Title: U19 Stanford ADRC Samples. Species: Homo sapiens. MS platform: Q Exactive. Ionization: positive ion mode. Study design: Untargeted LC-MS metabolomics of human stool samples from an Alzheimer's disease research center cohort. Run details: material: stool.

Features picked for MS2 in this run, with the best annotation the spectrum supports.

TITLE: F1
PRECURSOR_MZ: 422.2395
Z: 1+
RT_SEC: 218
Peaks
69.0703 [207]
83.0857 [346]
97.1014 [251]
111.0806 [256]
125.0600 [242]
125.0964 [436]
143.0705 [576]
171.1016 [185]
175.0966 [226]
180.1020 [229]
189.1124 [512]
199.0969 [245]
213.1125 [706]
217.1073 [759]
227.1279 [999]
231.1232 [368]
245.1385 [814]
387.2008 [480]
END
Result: Composition C19H36NO9+; not identified further. Likely class: Glycerolipids.
Fragment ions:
- 69.0703: C5H9+
- 83.0857: C6H11+
- 97.1014: C7H13+
- 111.0806: C7H11O+
- 125.0600: C7H9O2+
- 125.0964: C8H13O+
- 143.0705: C7H11O3+
- 171.1016: C9H15O3+
- 175.0966: C8H15O4+
- 180.1020: C10H14NO2+
- 189.1124: C9H17O4+
- 199.0969: C10H15O4+
- 213.1125: C11H17O4+
- 217.1073: C10H17O5+
- 227.1279: C12H19O4+
- 231.1232: C11H19O5+
- 245.1385: C12H21O5+
- 387.2008: C19H31O8+ (loss of H2O + NH3)

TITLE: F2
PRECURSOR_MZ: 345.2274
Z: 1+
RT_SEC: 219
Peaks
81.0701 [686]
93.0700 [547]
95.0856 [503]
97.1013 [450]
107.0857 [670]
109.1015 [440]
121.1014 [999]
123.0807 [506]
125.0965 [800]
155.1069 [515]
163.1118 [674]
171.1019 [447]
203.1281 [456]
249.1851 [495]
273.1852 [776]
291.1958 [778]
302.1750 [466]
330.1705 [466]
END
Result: Composition C18H33O6+; not identified further.
Fragment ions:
- 81.0701: C6H9+
- 93.0700: C7H9+
- 95.0856: C7H11+
- 97.1013: C7H13+
- 107.0857: C8H11+
- 109.1015: C8H13+
- 121.1014: C9H13+
- 123.0807: C8H11O+
- 125.0965: C8H13O+
- 155.1069: C9H15O2+
- 163.1118: C11H15O+
- 171.1019: C9H15O3+
- 203.1281: C10H19O4+
- 249.1851: C16H25O2+ (loss of C2H8O4)
- 273.1852: C18H25O2+ (loss of H8O4)
- 291.1958: C18H27O3+ (loss of 3 H2O)

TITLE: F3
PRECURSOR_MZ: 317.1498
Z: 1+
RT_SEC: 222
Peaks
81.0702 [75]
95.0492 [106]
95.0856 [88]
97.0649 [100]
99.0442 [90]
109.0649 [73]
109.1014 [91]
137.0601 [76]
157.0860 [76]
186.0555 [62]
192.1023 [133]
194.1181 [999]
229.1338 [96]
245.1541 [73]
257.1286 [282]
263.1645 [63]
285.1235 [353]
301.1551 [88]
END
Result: Composition C17H21N2O4+; not identified further.
Fragment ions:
- 81.0702: C6H9+
- 95.0492: C6H7O+
- 95.0856: C7H11+
- 97.0649: C6H9O+
- 99.0442: C5H7O2+
- 109.0649: C7H9O+
- 109.1014: C8H13+
- 137.0601: C8H9O2+
- 157.0860: C8H13O3+
- 186.0555: C11H8NO2+
- 192.1023: C11H14NO2+
- 194.1181: C11H16NO2+
- 229.1338: C14H17N2O+ (loss of C3H4O3)
- 245.1541: C16H21O2+ (loss of CN2O2)
- 257.1286: C15H17N2O2+ (loss of C2H4O2)
- 285.1235: C16H17N2O3+ (loss of CH4O)

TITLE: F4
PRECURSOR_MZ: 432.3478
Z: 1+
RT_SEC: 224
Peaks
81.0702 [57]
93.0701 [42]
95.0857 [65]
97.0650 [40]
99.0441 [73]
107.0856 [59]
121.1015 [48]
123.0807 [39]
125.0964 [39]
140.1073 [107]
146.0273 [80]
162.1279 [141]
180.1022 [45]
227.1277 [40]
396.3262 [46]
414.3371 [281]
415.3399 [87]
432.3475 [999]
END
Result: Ion C27H46NO3+, likely [M+H]+ of C27H45NO3; structure open. Likely class: Steroids and steroid derivatives.
Fragment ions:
- 81.0702: C6H9+
- 93.0701: C7H9+
- 95.0857: C7H11+
- 97.0650: C6H9O+
- 99.0441: C5H7O2+
- 107.0856: C8H11+
- 121.1015: C9H13+
- 123.0807: C8H11O+
- 125.0964: C8H13O+
- 140.1073: C8H14NO+
- 162.1279: C11H16N+
- 180.1022: C10H14NO2+
- 396.3262: C27H42NO+ (loss of 2 H2O)
- 414.3371: C27H44NO2+ (loss of H2O)
- 432.3475: C27H46NO3+ (precursor)

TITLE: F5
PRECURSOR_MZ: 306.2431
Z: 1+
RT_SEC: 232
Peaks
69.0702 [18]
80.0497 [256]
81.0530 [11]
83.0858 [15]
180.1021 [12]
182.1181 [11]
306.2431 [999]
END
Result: Composition C19H32NO2+; not identified further.
Fragment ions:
- 69.0702: C5H9+
- 80.0497: C5H6N+
- 83.0858: C6H11+
- 180.1021: C10H14NO2+
- 182.1181: C10H16NO2+
- 306.2431: C19H32NO2+ (precursor)
